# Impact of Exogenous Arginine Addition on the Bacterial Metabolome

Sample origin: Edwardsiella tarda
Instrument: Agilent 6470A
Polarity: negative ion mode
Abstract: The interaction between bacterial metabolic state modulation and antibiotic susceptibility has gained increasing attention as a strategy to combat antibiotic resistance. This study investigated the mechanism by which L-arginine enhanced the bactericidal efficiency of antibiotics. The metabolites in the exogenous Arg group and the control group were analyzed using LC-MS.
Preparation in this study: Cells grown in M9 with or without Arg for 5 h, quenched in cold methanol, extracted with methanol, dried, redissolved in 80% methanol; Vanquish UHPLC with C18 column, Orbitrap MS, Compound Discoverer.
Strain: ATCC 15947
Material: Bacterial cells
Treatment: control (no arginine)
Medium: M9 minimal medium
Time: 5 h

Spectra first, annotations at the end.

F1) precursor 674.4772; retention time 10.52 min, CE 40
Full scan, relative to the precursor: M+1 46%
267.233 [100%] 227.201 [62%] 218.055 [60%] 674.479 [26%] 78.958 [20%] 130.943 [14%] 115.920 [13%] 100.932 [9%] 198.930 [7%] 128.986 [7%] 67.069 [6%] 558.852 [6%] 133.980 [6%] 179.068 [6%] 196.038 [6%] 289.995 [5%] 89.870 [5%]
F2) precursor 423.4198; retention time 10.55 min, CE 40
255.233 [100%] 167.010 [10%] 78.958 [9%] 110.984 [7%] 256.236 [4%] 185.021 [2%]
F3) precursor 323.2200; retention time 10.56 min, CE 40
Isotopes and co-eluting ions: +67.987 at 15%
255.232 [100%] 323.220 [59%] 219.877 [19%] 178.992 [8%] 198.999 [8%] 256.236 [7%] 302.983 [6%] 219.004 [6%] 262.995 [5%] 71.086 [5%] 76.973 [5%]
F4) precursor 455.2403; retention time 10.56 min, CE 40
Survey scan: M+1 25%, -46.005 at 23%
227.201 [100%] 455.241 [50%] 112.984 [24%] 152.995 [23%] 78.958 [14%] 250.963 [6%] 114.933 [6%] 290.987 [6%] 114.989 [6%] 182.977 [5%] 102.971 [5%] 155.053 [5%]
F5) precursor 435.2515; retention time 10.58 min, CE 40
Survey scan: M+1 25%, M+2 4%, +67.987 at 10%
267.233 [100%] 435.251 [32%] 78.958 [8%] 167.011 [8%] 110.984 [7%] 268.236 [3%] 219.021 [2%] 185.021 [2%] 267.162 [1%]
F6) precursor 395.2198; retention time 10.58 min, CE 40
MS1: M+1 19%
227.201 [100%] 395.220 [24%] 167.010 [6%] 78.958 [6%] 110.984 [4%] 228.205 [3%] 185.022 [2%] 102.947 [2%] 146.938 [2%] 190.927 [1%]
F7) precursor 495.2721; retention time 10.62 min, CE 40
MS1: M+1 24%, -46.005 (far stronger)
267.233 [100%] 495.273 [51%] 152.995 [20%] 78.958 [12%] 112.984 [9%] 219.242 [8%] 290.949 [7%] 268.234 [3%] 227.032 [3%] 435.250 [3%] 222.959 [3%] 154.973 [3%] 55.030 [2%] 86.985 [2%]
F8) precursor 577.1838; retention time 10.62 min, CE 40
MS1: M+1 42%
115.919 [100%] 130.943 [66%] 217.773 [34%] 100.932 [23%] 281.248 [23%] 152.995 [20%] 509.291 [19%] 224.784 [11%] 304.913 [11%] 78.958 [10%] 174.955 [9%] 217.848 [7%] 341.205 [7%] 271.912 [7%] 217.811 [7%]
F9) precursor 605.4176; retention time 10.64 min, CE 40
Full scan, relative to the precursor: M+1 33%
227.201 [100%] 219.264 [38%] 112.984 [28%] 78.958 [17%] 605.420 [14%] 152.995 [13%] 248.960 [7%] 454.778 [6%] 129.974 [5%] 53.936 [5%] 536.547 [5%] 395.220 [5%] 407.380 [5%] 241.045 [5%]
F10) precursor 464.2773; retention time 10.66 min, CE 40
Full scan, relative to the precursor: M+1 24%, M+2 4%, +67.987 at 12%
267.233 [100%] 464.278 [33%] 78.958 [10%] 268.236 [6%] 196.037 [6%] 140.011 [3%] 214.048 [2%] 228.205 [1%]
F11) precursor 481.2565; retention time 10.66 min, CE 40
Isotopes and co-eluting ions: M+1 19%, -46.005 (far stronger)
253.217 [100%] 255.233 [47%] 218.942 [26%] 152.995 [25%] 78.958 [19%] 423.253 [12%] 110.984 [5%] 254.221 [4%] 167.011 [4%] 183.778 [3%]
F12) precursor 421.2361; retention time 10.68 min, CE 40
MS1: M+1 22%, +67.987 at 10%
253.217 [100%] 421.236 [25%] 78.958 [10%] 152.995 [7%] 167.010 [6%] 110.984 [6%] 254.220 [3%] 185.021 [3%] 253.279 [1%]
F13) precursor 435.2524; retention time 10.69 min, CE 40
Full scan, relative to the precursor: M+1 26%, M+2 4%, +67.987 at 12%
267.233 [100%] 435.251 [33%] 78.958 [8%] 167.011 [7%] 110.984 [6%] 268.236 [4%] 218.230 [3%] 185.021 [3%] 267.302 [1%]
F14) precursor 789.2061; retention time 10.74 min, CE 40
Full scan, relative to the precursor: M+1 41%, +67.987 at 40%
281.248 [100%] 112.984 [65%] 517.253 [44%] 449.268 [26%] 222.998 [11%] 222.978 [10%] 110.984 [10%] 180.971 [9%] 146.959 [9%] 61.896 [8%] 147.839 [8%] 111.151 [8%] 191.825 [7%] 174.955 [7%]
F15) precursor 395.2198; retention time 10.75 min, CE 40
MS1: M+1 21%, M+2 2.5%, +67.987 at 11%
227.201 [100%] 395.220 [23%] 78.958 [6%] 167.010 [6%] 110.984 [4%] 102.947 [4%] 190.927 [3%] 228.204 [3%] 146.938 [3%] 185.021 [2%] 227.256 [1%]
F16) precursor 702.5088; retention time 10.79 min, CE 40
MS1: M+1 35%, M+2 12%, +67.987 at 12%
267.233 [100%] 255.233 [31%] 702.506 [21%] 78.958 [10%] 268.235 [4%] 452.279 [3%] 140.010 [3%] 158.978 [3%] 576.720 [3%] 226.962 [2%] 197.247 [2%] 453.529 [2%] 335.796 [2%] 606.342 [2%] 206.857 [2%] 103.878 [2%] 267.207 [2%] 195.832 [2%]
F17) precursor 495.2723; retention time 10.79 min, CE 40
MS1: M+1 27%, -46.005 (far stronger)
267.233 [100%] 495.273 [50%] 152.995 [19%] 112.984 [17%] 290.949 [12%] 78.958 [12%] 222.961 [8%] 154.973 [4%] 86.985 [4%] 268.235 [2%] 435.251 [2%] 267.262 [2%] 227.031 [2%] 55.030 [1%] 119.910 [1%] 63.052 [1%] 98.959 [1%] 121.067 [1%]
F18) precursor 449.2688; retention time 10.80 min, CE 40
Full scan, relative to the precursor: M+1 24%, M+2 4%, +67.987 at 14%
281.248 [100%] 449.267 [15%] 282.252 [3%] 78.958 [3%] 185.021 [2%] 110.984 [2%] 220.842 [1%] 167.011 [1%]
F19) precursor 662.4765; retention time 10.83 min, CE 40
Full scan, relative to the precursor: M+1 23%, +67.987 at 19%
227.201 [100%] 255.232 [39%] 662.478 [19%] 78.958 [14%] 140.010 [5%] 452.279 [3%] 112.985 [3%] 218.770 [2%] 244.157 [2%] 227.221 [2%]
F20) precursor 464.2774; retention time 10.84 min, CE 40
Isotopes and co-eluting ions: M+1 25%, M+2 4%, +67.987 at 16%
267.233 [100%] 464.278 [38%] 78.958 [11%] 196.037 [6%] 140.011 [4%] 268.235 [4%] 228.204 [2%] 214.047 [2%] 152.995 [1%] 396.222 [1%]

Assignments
F1 (674.4772): Level 3: PE 14:0_17:1 | C36H70NO8P | [M-H]-. Double-bond positions are not determined.
Fragment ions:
  78.958 = O3P-
  196.038 = C5H11NO5P-
  227.201 = C14H27O2-
  267.233 = C17H31O2-
  674.479 = precursor
F2 (423.4198): Ion C28H55O2-, likely [M-H]- of C28H56O2; structure open.
Fragment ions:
  255.233 = C16H31O2- (loss of C12H24)
F3 (323.2200): The ion is C17H32NaO4-. Likely class: Fatty Acyls. Another ion of the same compound would help confirm this.
Fragment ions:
  71.086 = C5H11-
  255.232 = C16H31O2- (loss of CHNaO2)
  323.220 = precursor
F4 (455.2403): The ion is C20H40O9P-. Confidence 1.00.
Fragment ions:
  78.958 = O3P-
  152.995 = C3H6O5P-
  227.201 = C14H27O2-
  455.241 = precursor
F5 (435.2515): [M-H]- of LPA 18:1, C21H41O7P.
Fragment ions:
  78.958 = O3P-
  110.984 = CH4O4P-
  167.011 = C4H8O5P-
  267.233 = C17H31O2- (loss of C4H9O5P)
  435.251 = precursor
F6 (395.2198): The ion is C18H36O7P-. Likely class: Glycerophospholipids.
Fragment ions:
  78.958 = O3P-
  110.984 = CH4O4P-
  167.010 = C4H8O5P-
  227.201 = C14H27O2- (loss of C4H9O5P)
  395.220 = precursor
F7 (495.2721): Lipid: LPG 17:1 (C23H45O9P, [M-H]-). Double-bond position and branching are not determined.
Fragment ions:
  78.958 = O3P-
  152.995 = C3H6O5P-
  267.233 = C17H31O2-
  495.273 = precursor
F8 (577.1838): Unassigned.
F9 (605.4176): Ion C32H62O8P-, likely [M-H]- of C32H63O8P; structure open. Confidence 0.92.
Candidates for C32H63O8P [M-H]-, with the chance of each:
  0.30 CCCCCCCCCCCCCC(=O)OCC(COP(=O)(O)OC)OC(=O)CCCCCCCCCCCCC
  0.04 CCCCCCCCCCCCCC(=O)OCC(COP(=O)(O)CO)OC(=O)CCCCCCCCCCCCC
  0.03 CCCCCCCCCCCCCCC(=O)OC(COC(=O)CCCCCCCCCCCC)COP(=O)(O)OC
  0.03 CCCCCCCCCCCCCCCC(=O)OCC(COP(=O)(O)OC)OC(=O)CCCCCCCCCCC
  0.60 none of these
Fragment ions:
  78.958 = O3P-
  152.995 = C3H6O5P-
  227.201 = C14H27O2-
  241.045 = C7H14O7P-
  395.220 = C18H36O7P-
  605.420 = precursor
F10 (464.2773): LPE 17:1, C22H44NO7P, [M-H]-; lysophosphatidylethanolamine by its class-specific fragments.
Fragment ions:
  78.958 = O3P-
  196.037 = C5H11NO5P-
  267.233 = C17H31O2- (loss of C5H12NO5P)
  464.278 = precursor
F11 (481.2565): The ion is C22H42O9P-. Likely class: Glycerophospholipids.
Fragment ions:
  78.958 = O3P-
  110.984 = CH4O4P-
  152.995 = C3H6O5P-
  253.217 = C16H29O2-
  255.233 = C16H31O2-
  423.253 = C20H40O7P- (loss of C2H2O2)
F12 (421.2361): Ion C20H38O7P-, likely [M-H]- of C20H39O7P; structure open.
Candidates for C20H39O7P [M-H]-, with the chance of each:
  0.17 CCCCCCC=CCCCCCCCC(=O)OCC(O)COP(=O)(O)OC (in silico)
  0.04 CCCCCCC=CCCCCCCCC(=O)OC(CO)COP(=O)(O)OC (in silico)
  0.79 none of these
Fragment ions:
  78.958 = O3P-
  110.984 = CH4O4P-
  152.995 = C3H6O5P-
  167.010 = C4H8O5P-
  253.217 = C16H29O2- (loss of C4H9O5P)
  421.236 = precursor
F13 (435.2524): [M-H]- of LPA 18:1, C21H41O7P.
Fragment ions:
  78.958 = O3P-
  110.984 = CH4O4P-
  167.011 = C4H8O5P-
  267.233 = C17H31O2- (loss of C4H9O5P)
  435.251 = precursor
F14 (789.2061): No annotation.
F15 (395.2198): Ion C18H36O7P-, likely [M-H]- of C18H37O7P; structure open.
Candidates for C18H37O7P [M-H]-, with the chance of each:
  0.14 CCCCCCCCCCCCCC(=O)OCC(O)COP(=O)(O)OC (in silico)
  0.05 (2-methoxy-3-phosphonooxypropyl) tetradecanoate, CCCCCCCCCCCCCC(=O)OCC(COP(=O)(O)O)OC
  0.04 CCCCCCCCCCCCCC(=O)OC(CO)COP(=O)(O)OC (in silico)
  0.77 none of these
Fragment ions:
  78.958 = O3P-
  110.984 = CH4O4P-
  167.010 = C4H8O5P-
  227.201 = C14H27O2- (loss of C4H9O5P)
  395.220 = precursor
F16 (702.5088): phosphatidylethanolamine; PE 16:0_17:1; C38H74NO8P; [M-H]-. Double-bond positions are not determined.
Fragment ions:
  78.958 = O3P-
  255.233 = C16H31O2-
  267.233 = C17H31O2-
  702.506 = precursor
F17 (495.2723): lysophosphatidylglycerol; LPG 17:1; C23H45O9P; [M-H]-.
Fragment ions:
  78.958 = O3P-
  152.995 = C3H6O5P-
  267.233 = C17H31O2-
  495.273 = precursor
F18 (449.2688): Ion C22H42O7P-, likely [M-H]- of C22H43O7P; structure open. Confidence 0.99.
Candidates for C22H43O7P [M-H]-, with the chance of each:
  0.47 CCCCCCCCC=CCCCCCCCC(=O)OCC(O)COP(=O)(O)OC
  0.17 CCCCCCCCC=CCCCCCCCC(=O)OC(CO)COP(=O)(O)OC
  0.04 (2-methoxy-3-phosphonooxypropyl) (Z)-octadec-9-enoate, CCCCCCCCC=CCCCCCCCC(=O)OCC(COP(=O)(O)O)OC
  0.32 none of these
Fragment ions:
  281.248 = C18H33O2- (loss of C4H9O5P)
  449.267 = precursor
F19 (662.4765): PE 14:0_16:0, C35H70NO8P, [M-H]-; phosphatidylethanolamine by its class-specific fragments.
Fragment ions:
  78.958 = O3P-
  227.201 = C14H27O2-
  255.232 = C16H31O2-
  662.478 = precursor
F20 (464.2774): lysophosphatidylethanolamine; LPE 17:1; C22H44NO7P; [M-H]-.
Fragment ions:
  78.958 = O3P-
  196.037 = C5H11NO5P-
  267.233 = C17H31O2- (loss of C5H12NO5P)
  464.278 = precursor
